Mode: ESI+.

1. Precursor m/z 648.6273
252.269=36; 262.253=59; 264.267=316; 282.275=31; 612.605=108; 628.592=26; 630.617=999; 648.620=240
Ion formula C42H82NO3+; adduct and structure open. Likely class: Sphingolipids. Eluted at 8.6 min.
Fragment ions: 262.253 C18H32N+ | 264.267 C18H34N+ | 612.605 C42H78NO+ | 630.617 C42H80NO2+

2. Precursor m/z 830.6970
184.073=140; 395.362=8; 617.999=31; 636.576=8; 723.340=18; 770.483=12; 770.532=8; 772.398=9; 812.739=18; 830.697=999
Level 3: PC O-40:1 | C48H96NO7P | [M+H]+. Sum composition; the individual chains are not resolved. Eluted at 8.6 min.
Fragment ions: 184.073 C5H15NO4P+ | 830.697 C48H97NO7P+ precursor

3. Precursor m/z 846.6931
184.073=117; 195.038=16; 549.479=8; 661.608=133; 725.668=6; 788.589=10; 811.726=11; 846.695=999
[M+H]+ of PC 40:0, C48H96NO8P (rule-based lipid annotation). Eluted at 8.7 min.
Fragment ions: 184.073 C5H15NO4P+ | 846.695 C48H97NO8P+ precursor

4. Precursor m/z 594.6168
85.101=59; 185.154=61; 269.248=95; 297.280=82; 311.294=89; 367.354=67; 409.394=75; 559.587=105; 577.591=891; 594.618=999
Level 4: C39H80NO2+. Eluted at 8.9 min.
Fragment ions: 85.101 C6H13+ | 185.154 C11H21O2+ | 269.248 C17H33O2+ | 297.280 C19H37O2+ | 311.294 C20H39O2+ | 577.591 C39H77O2+ | 594.618 C39H80NO2+ precursor

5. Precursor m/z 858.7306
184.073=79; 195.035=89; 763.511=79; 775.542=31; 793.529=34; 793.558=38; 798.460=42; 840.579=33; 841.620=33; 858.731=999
Lipid: PC O-42:1 (C50H100NO7P, [M+H]+). Sum composition; the individual chains are not resolved. Eluted at 9.1 min.
Fragment ions: 184.073 C5H15NO4P+ | 858.731 C50H101NO7P+ precursor

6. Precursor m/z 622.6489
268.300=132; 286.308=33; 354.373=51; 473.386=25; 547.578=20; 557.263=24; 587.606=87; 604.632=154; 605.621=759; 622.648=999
Ion formula C41H84NO2+; adduct and structure open. Eluted at 9.2 min.
Fragment ions: 268.300 C18H38N+ | 354.373 C23H48NO+ | 605.621 C41H81O2+ | 622.648 C41H84NO2+ precursor

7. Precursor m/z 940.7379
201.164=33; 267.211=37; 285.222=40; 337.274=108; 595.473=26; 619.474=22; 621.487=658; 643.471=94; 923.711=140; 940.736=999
[M+NH4]+ of TG 58:12, C61H94O6 (rule-based lipid annotation). Eluted at 9.6 min.
Fragment ions: 201.164 C15H21+ | 267.211 C20H27+ | 285.222 C20H29O+ | 337.274 C21H37O3+ | 621.487 C41H65O4+ | 643.471 C43H63O4+ | 923.711 C61H95O6+ | 940.736 C61H98NO6+ precursor

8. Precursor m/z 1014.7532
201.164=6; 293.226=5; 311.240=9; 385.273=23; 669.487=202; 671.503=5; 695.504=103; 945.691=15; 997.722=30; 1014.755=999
Tentative composition C67H100NO6+. Eluted at 9.6 min.
Fragment ions: 311.240 C22H31O+ | 385.273 C25H37O3+ | 669.487 C45H65O4+ | 695.504 C47H67O4+ | 1014.755 C67H100NO6+ precursor

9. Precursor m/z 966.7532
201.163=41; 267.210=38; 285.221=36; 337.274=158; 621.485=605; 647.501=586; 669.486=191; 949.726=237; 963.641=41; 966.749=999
[M+NH4]+ of TG 60:13, C63H96O6 (rule-based lipid annotation). Only the total of carbons and double bonds is known. Eluted at 9.7 min.
Fragment ions: 201.163 C15H21+ | 267.210 C20H27+ | 285.221 C20H29O+ | 337.274 C21H37O3+ | 621.485 C41H65O4+ | 647.501 C43H67O4+ | 669.486 C45H65O4+ | 949.726 C63H97O6+ | 966.749 C63H100NO6+ precursor

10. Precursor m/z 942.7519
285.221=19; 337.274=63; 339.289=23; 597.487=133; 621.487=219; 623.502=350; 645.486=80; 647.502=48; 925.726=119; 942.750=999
Lipid: TG 58:11 (C61H96O6, [M+NH4]+). Eluted at 9.8 min.
Fragment ions: 285.221 C20H29O+ | 337.274 C21H37O3+ | 339.289 C21H39O3+ | 597.487 C39H65O4+ | 621.487 C41H65O4+ | 623.502 C41H67O4+ | 645.486 C43H65O4+ | 647.502 C43H67O4+ | 925.726 C61H97O6+ | 942.750 C61H100NO6+ precursor

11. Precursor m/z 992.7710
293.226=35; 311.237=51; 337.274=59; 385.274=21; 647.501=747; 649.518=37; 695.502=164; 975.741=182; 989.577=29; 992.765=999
triacylglycerol; TG 62:14; C65H98O6; [M+NH4]+. Sum composition; the individual chains are not resolved. Eluted at 9.8 min.
Fragment ions: 293.226 C22H29+ | 311.237 C22H31O+ | 337.274 C21H37O3+ | 647.501 C43H67O4+ | 649.518 C43H69O4+ | 695.502 C47H67O4+ | 975.741 C65H99O6+ | 992.765 C65H102NO6+ precursor

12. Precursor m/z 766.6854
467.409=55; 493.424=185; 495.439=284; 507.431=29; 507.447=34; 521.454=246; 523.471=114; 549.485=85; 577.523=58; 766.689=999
Ion C47H92NO6+, likely [M+NH4]+ of C47H88O6; structure open. Likely class: Glycerolipids. Eluted at 9.9 min.
Fragment ions: 467.409 C29H55O4+ | 493.424 C31H57O4+ | 495.439 C31H59O4+ | 507.431 C31H57NO4+• | 521.454 C33H61O4+ | 523.471 C33H63O4+ | 549.485 C35H65O4+ | 577.523 C37H69O4+ | 766.689 C47H92NO6+ precursor

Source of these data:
Species: Mus musculus
Method: positive ion mode
Genotype: db/m control
Material: Plasma
Health: control
Study: Metabolomics Workbench ST000667 - GNPS - Diabetic Microvascular Plasma/Tissue Comparison
